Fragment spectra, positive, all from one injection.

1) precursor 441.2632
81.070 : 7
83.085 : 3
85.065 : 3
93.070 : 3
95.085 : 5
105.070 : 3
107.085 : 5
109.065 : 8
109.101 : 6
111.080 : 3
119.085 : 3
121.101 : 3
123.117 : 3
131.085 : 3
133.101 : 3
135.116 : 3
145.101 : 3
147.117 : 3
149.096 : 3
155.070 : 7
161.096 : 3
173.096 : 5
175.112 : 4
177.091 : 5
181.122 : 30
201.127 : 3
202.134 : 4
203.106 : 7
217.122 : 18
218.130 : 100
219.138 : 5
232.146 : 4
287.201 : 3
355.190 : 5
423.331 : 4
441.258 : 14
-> Composition C27H37O5+; not identified further. (p = 0.91). Elutes at 629 s.
Fragment ions: m/z 81.070 C6H9+ | m/z 95.085 C7H11+ | m/z 107.085 C8H11+ | m/z 109.065 C7H9O+ | m/z 109.101 C8H13+ | m/z 155.070 C8H11O3+ | m/z 173.096 C12H13O+ | m/z 175.112 C12H15O+ | m/z 177.091 C11H13O2+ | m/z 181.122 C11H17O2+ | m/z 203.106 C13H15O2+ | m/z 217.122 C14H17O2+ | m/z 218.130 C14H18O2+• | m/z 219.138 C14H19O2+ | m/z 355.190 C22H27O4+ (C5H10O lost) | m/z 441.258 C27H37O5+ precursor

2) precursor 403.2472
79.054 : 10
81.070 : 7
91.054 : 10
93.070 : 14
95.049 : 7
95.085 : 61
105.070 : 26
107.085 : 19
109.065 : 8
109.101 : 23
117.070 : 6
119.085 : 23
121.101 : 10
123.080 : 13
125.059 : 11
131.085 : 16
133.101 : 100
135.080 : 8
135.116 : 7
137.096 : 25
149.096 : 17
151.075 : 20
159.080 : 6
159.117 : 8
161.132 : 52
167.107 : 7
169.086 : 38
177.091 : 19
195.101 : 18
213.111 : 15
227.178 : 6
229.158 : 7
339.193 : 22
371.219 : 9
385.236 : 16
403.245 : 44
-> Composition C24H35O5+; not identified further. (p = 1.00). Elutes at 628 s.
Fragment ions: m/z 79.054 C6H7+ | m/z 81.070 C6H9+ | m/z 91.054 C7H7+ | m/z 93.070 C7H9+ | m/z 95.049 C6H7O+ | m/z 95.085 C7H11+ | m/z 105.070 C8H9+ | m/z 107.085 C8H11+ | m/z 109.065 C7H9O+ | m/z 109.101 C8H13+ | m/z 117.070 C9H9+ | m/z 119.085 C9H11+ | m/z 123.080 C8H11O+ | m/z 125.059 C7H9O2+ | m/z 131.085 C10H11+ | m/z 135.080 C9H11O+ | m/z 135.116 C10H15+ | m/z 137.096 C9H13O+ | m/z 149.096 C10H13O+ | m/z 151.075 C9H11O2+ | m/z 159.080 C11H11O+ | m/z 159.117 C12H15+ | m/z 161.132 C12H17+ | m/z 167.107 C10H15O2+ | m/z 169.086 C9H13O3+ | m/z 177.091 C11H13O2+ | m/z 195.101 C11H15O3+ | m/z 213.111 C11H17O4+ | m/z 227.178 C17H23+ | m/z 229.158 C16H21O+ | m/z 385.236 C24H33O4+ (H2O lost) | m/z 403.245 C24H35O5+ precursor

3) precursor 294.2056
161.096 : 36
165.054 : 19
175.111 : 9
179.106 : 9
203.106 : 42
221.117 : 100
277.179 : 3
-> Composition C17H28NO3+; not identified further. Likely class: Benzene and substituted derivatives. (p = 1.00). Elutes at 620 s.
Fragment ions: m/z 161.096 C11H13O+ | m/z 165.054 C9H9O3+ | m/z 175.111 C12H15O+ | m/z 179.106 C11H15O2+ | m/z 221.117 C13H17O3+ (C4H11N lost)

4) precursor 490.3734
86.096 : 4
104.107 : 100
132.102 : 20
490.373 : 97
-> Composition C26H52NO7+; not identified further. (p = 0.99). Elutes at 632 s.
Fragment ions: m/z 104.107 C5H14NO+ | m/z 132.102 C6H14NO2+ | m/z 490.373 C26H52NO7+ precursor

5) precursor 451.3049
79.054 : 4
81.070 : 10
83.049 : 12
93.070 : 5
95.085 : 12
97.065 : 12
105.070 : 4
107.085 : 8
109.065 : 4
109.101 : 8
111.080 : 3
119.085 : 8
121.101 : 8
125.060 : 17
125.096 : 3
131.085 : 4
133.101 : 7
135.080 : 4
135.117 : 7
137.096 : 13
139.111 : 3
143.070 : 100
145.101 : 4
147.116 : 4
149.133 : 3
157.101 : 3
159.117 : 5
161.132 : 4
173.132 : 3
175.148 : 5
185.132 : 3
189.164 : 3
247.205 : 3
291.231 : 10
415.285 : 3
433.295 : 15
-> Composition C26H43O6+; not identified further. (p = 0.97). Elutes at 622 s.
Fragment ions: m/z 79.054 C6H7+ | m/z 81.070 C6H9+ | m/z 83.049 C5H7O+ | m/z 93.070 C7H9+ | m/z 95.085 C7H11+ | m/z 97.065 C6H9O+ | m/z 105.070 C8H9+ | m/z 107.085 C8H11+ | m/z 109.101 C8H13+ | m/z 119.085 C9H11+ | m/z 125.060 C7H9O2+ | m/z 135.117 C10H15+ | m/z 137.096 C9H13O+ | m/z 143.070 C7H11O3+ | m/z 159.117 C12H15+ | m/z 175.148 C13H19+ | m/z 291.231 C19H31O2+ | m/z 433.295 C26H41O5+ (H2O lost)

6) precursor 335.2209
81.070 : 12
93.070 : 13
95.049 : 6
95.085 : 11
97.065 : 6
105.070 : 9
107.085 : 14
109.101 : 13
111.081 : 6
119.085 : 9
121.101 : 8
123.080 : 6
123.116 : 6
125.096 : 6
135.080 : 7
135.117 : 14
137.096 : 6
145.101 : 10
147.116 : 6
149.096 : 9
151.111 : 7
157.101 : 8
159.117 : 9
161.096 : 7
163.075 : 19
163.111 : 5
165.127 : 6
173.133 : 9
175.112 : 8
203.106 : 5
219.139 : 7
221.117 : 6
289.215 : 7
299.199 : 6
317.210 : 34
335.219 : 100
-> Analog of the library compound (CC1=C(CCC(C)CC(=O)O)C2(C)CCCC(C)(C)C2C(=O)C1); mass difference +13.9793, +O -H2. Formula C20H30O4, [M+H]+. The link is tentative. Elutes at 624 s.
Fragment ions: m/z 81.070 C6H9+ | m/z 93.070 C7H9+ | m/z 95.049 C6H7O+ | m/z 95.085 C7H11+ | m/z 97.065 C6H9O+ | m/z 105.070 C8H9+ | m/z 107.085 C8H11+ | m/z 109.101 C8H13+ | m/z 119.085 C9H11+ | m/z 123.080 C8H11O+ | m/z 123.116 C9H15+ | m/z 125.096 C8H13O+ | m/z 135.080 C9H11O+ | m/z 135.117 C10H15+ | m/z 137.096 C9H13O+ | m/z 147.116 C11H15+ | m/z 149.096 C10H13O+ | m/z 151.111 C10H15O+ | m/z 159.117 C12H15+ | m/z 161.096 C11H13O+ | m/z 163.075 C10H11O2+ | m/z 163.111 C11H15O+ | m/z 165.127 C11H17O+ | m/z 173.133 C13H17+ | m/z 175.112 C12H15O+ | m/z 289.215 C19H29O2+ (CH2O2 lost) | m/z 299.199 C20H27O2+ (2 H2O lost) | m/z 317.210 C20H29O3+ (H2O lost) | m/z 335.219 C20H31O4+ precursor

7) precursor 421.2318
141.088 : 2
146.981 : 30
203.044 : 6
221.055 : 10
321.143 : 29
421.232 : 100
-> C18H39NaO7P+; most likely C18H39O7P as [M+Na]+. No structure assigned. Likely class: Organic phosphoric acids and derivatives. (p = 1.00). Elutes at 625 s.
Fragment ions: m/z 141.088 C6H14NaO2+ | m/z 146.981 C2H5NaO4P+ | m/z 203.044 C6H13NaO4P+ | m/z 221.055 C6H15NaO5P+ | m/z 321.143 C12H27NaO6P+ | m/z 421.232 C18H39NaO7P+ precursor
Candidates for C18H39O7P [M+Na]+, with the chance of each: Tri(butoxyethyl)phosphate, CCCCOCCOP(=O)(OCCOCCCC)OCCOCCCC 0.17 | something else 0.83

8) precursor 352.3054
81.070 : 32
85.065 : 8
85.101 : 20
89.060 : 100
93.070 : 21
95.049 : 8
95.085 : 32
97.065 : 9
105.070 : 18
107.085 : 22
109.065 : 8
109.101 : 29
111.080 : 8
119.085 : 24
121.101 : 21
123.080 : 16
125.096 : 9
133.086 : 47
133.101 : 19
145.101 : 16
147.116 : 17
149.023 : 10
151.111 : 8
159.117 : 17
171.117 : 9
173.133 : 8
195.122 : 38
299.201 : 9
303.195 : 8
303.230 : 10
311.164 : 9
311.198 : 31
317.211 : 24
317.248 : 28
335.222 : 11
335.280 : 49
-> C18H42NO5+; most likely C18H38O5 as [M+NH4]+. No structure assigned. Likely class: Organooxygen compounds. (p = 0.94). Elutes at 622 s.
Fragment ions: m/z 81.070 C6H9+ | m/z 85.065 C5H9O+ | m/z 85.101 C6H13+ | m/z 93.070 C7H9+ | m/z 95.049 C6H7O+ | m/z 95.085 C7H11+ | m/z 97.065 C6H9O+ | m/z 105.070 C8H9+ | m/z 107.085 C8H11+ | m/z 109.065 C7H9O+ | m/z 109.101 C8H13+ | m/z 111.080 C7H11O+ | m/z 119.085 C9H11+ | m/z 123.080 C8H11O+ | m/z 125.096 C8H13O+ | m/z 147.116 C11H15+ | m/z 151.111 C10H15O+ | m/z 159.117 C12H15+ | m/z 173.133 C13H17+ | m/z 195.122 C8H19O5+
Candidates for C18H38O5 [M+NH4]+, with the chance of each: 2-[2-[2-(2-decoxyethoxy)ethoxy]ethoxy]ethanol, CCCCCCCCCCOCCOCCOCCOCCO 0.19 | something else 0.81

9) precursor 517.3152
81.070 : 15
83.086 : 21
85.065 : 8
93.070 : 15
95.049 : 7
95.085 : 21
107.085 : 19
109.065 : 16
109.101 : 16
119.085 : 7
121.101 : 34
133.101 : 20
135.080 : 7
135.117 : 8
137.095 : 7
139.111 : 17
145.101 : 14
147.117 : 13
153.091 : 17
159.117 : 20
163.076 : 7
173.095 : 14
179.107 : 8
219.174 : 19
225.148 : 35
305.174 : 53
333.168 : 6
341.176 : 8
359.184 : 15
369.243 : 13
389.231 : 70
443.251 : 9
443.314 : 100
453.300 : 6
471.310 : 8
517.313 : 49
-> Composition C30H45O7+; not identified further. (p = 1.00). Elutes at 632 s.
Fragment ions: m/z 81.070 C6H9+ | m/z 83.086 C6H11+ | m/z 85.065 C5H9O+ | m/z 93.070 C7H9+ | m/z 95.049 C6H7O+ | m/z 95.085 C7H11+ | m/z 107.085 C8H11+ | m/z 109.065 C7H9O+ | m/z 109.101 C8H13+ | m/z 119.085 C9H11+ | m/z 135.080 C9H11O+ | m/z 135.117 C10H15+ | m/z 137.095 C9H13O+ | m/z 139.111 C9H15O+ | m/z 147.117 C11H15+ | m/z 153.091 C9H13O2+ | m/z 159.117 C12H15+ | m/z 163.076 C10H11O2+ | m/z 173.095 C12H13O+ | m/z 179.107 C11H15O2+ | m/z 219.174 C15H23O+ | m/z 225.148 C13H21O3+ | m/z 305.174 C18H25O4+ | m/z 359.184 C21H27O5+ | m/z 389.231 C23H33O5+ | m/z 443.314 C28H43O4+ (C2H2O3 lost) | m/z 453.300 C29H41O4+ (CH2O2 + H2O lost) | m/z 471.310 C29H43O5+ (CH2O2 lost) | m/z 517.313 C30H45O7+ precursor

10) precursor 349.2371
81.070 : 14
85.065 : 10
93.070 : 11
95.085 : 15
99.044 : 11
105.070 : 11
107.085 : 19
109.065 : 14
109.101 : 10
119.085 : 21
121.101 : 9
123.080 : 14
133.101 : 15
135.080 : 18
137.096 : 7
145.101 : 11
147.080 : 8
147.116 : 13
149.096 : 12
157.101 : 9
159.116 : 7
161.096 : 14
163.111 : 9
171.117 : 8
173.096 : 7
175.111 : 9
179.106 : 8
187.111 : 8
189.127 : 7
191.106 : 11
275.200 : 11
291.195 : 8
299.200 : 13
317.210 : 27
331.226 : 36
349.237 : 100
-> Composition C21H33O4+; not identified further. (p = 1.00). Elutes at 631 s.
Fragment ions: m/z 81.070 C6H9+ | m/z 85.065 C5H9O+ | m/z 93.070 C7H9+ | m/z 95.085 C7H11+ | m/z 99.044 C5H7O2+ | m/z 105.070 C8H9+ | m/z 107.085 C8H11+ | m/z 109.065 C7H9O+ | m/z 109.101 C8H13+ | m/z 119.085 C9H11+ | m/z 123.080 C8H11O+ | m/z 135.080 C9H11O+ | m/z 137.096 C9H13O+ | m/z 147.080 C10H11O+ | m/z 147.116 C11H15+ | m/z 149.096 C10H13O+ | m/z 157.101 C12H13+ | m/z 159.116 C12H15+ | m/z 161.096 C11H13O+ | m/z 163.111 C11H15O+ | m/z 171.117 C13H15+ | m/z 173.096 C12H13O+ | m/z 175.111 C12H15O+ | m/z 179.106 C11H15O2+ | m/z 187.111 C13H15O+ | m/z 189.127 C13H17O+ | m/z 191.106 C12H15O2+ | m/z 275.200 C18H27O2+ (C3H6O2 lost) | m/z 291.195 C18H27O3+ (C3H6O lost) | m/z 299.200 C20H27O2+ (CH6O2 lost) | m/z 317.210 C20H29O3+ (CH4O lost) | m/z 331.226 C21H31O3+ (H2O lost) | m/z 349.237 C21H33O4+ precursor

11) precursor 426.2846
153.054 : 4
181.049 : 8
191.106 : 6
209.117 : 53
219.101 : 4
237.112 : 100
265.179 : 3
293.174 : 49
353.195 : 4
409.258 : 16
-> C23H40NO6+; most likely C23H36O6 as [M+NH4]+. No structure assigned. (p = 0.93). Elutes at 630 s.
Fragment ions: m/z 181.049 C9H9O4+ | m/z 191.106 C12H15O2+ | m/z 209.117 C12H17O3+ | m/z 219.101 C13H15O3+ | m/z 237.112 C13H17O4+ | m/z 293.174 C17H25O4+ | m/z 353.195 C19H29O6+ (C4H11N lost) | m/z 409.258 C23H37O6+ (NH3 lost)

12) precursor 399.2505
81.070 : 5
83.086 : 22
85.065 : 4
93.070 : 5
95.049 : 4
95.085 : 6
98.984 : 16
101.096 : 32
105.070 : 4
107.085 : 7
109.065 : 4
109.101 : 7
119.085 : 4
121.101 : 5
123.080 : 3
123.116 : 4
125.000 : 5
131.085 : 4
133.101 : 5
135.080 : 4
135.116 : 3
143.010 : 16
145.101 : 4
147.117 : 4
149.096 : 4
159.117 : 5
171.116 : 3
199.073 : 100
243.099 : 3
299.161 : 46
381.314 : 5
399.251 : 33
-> C18H39O7P, [M+H]+: Tri(butoxyethyl)phosphate or an isomer (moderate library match). CCCCOCCOP(=O)(OCCOCCCC)OCCOCCCC. Compound class: Organic acids and derivatives / Organic phosphoric acids and derivatives. Elutes at 629 s.
Fragment ions: m/z 83.086 C6H11+ | m/z 98.984 H4O4P+ | m/z 101.096 C6H13O+ | m/z 125.000 C2H6O4P+ | m/z 143.010 C2H8O5P+ | m/z 199.073 C6H16O5P+ | m/z 243.099 C8H20O6P+ | m/z 299.161 C12H28O6P+ | m/z 399.251 C18H40O7P+ precursor

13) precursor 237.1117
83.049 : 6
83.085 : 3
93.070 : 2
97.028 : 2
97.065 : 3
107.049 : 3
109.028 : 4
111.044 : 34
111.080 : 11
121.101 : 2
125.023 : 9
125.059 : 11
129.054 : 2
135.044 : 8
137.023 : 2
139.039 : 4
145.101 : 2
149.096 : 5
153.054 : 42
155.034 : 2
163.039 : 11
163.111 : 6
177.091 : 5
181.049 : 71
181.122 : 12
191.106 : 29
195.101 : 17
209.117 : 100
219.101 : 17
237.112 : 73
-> Composition C13H17O4+; not identified further. (p = 0.99). Elutes at 625 s.
Fragment ions: m/z 83.049 C5H7O+ | m/z 111.044 C6H7O2+ | m/z 111.080 C7H11O+ | m/z 125.023 C6H5O3+ | m/z 125.059 C7H9O2+ | m/z 135.044 C8H7O2+ | m/z 139.039 C7H7O3+ (C6H10O lost) | m/z 149.096 C10H13O+ (C3H4O3 lost) | m/z 153.054 C8H9O3+ (C5H8O lost) | m/z 163.039 C9H7O3+ (C4H10O lost) | m/z 163.111 C11H15O+ (C2H2O3 lost) | m/z 177.091 C11H13O2+ (C2H4O2 lost) | m/z 181.049 C9H9O4+ (C4H8 lost) | m/z 181.122 C11H17O2+ (C2O2 lost) | m/z 191.106 C12H15O2+ (CH2O2 lost) | m/z 195.101 C11H15O3+ (C2H2O lost) | m/z 209.117 C12H17O3+ (CO lost) | m/z 219.101 C13H15O3+ (H2O lost) | m/z 237.112 C13H17O4+ precursor

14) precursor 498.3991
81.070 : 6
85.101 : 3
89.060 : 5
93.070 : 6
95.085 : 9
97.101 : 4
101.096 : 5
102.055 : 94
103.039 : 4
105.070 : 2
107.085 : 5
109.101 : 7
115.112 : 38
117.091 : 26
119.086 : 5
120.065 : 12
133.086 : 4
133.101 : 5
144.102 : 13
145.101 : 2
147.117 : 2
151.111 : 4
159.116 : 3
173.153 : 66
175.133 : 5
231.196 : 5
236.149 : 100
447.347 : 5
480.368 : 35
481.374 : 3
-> Composition C25H56NO8+; not identified further. Likely class: Organooxygen compounds. (p = 0.96). Elutes at 619 s.
Fragment ions: m/z 81.070 C6H9+ | m/z 89.060 C4H9O2+ | m/z 93.070 C7H9+ | m/z 95.085 C7H11+ | m/z 101.096 C6H13O+ | m/z 107.085 C8H11+ | m/z 109.101 C8H13+ | m/z 115.112 C7H15O+ | m/z 117.091 C6H13O2+ | m/z 119.086 C9H11+ | m/z 173.153 C10H21O2+ | m/z 175.133 C9H19O3+ | m/z 231.196 C13H27O3+ | m/z 236.149 C10H22NO5+

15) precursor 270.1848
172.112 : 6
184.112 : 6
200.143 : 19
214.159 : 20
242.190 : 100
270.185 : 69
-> C18H24NO+; most likely C18H23NO as [M+H]+. No structure assigned. (p = 0.81). Elutes at 634 s.
Fragment ions: m/z 172.112 C12H14N+ (C6H10O lost) | m/z 184.112 C13H14N+ (C5H10O lost) | m/z 200.143 C14H18N+ (C4H6O lost) | m/z 214.159 C15H20N+ (C3H4O lost) | m/z 242.190 C17H24N+ (CO lost) | m/z 270.185 C18H24NO+ precursor

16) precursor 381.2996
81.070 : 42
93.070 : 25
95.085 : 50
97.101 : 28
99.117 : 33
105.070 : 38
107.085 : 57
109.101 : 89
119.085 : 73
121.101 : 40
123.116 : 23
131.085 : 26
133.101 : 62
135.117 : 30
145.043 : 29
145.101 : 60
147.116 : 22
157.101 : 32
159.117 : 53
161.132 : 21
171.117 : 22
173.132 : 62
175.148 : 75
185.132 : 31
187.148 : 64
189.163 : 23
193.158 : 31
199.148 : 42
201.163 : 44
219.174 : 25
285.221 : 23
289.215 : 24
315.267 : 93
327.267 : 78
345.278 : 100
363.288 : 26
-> Composition C23H41O4+; not identified further. (p = 0.92). Elutes at 627 s.
Fragment ions: m/z 81.070 C6H9+ | m/z 93.070 C7H9+ | m/z 95.085 C7H11+ | m/z 97.101 C7H13+ | m/z 99.117 C7H15+ | m/z 105.070 C8H9+ | m/z 107.085 C8H11+ | m/z 109.101 C8H13+ | m/z 119.085 C9H11+ | m/z 123.116 C9H15+ | m/z 131.085 C10H11+ | m/z 135.117 C10H15+ | m/z 147.116 C11H15+ | m/z 157.101 C12H13+ | m/z 159.117 C12H15+ | m/z 161.132 C12H17+ | m/z 171.117 C13H15+ | m/z 173.132 C13H17+ | m/z 175.148 C13H19+ | m/z 185.132 C14H17+ | m/z 187.148 C14H19+ | m/z 189.163 C14H21+ | m/z 193.158 C13H21O+ | m/z 199.148 C15H19+ | m/z 201.163 C15H21+ | m/z 219.174 C15H23O+ | m/z 285.221 C20H29O+ (C3H12O3 lost) | m/z 315.267 C22H35O+ (CH6O3 lost) | m/z 327.267 C23H35O+ (3 H2O lost) | m/z 345.278 C23H37O2+ (2 H2O lost) | m/z 363.288 C23H39O3+ (H2O lost)

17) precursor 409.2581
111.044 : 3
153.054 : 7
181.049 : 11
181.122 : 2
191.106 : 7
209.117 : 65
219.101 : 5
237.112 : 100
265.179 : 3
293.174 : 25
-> Tentative composition C23H37O6+. (p = 0.85). Elutes at 630 s.
Fragment ions: m/z 153.054 C8H9O3+ | m/z 181.049 C9H9O4+ | m/z 191.106 C12H15O2+ | m/z 209.117 C12H17O3+ | m/z 219.101 C13H15O3+ | m/z 237.112 C13H17O4+ | m/z 293.174 C17H25O4+

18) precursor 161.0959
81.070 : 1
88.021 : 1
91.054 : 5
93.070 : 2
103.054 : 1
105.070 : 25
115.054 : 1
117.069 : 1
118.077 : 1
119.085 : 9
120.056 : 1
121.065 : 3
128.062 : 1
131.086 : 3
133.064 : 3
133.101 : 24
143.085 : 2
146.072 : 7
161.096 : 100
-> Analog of 4-Phenyl-3-buten-2-one (CC(=O)C=Cc1ccccc1); mass difference +14.0157, +CH2. That gives C11H12O ([M+H]+). Suggests one more CH2 (methylated form or homolog). Treat the relationship as a lead only. Elutes at 621 s.
Fragment ions: m/z 91.054 C7H7+ (C4H6O lost) | m/z 93.070 C7H9+ (C4H4O lost) | m/z 103.054 C8H7+ (C3H6O lost) | m/z 105.070 C8H9+ (C3H4O lost) | m/z 115.054 C9H7+ (C2H6O lost) | m/z 117.069 C9H9+ (C2H4O lost) | m/z 119.085 C9H11+ (C2H2O lost) | m/z 121.065 C8H9O+ (C3H4 lost) | m/z 131.086 C10H11+ (CH2O lost) | m/z 143.085 C11H11+ (H2O lost) | m/z 146.072 C10H10O+• | m/z 161.096 C11H13O+ precursor
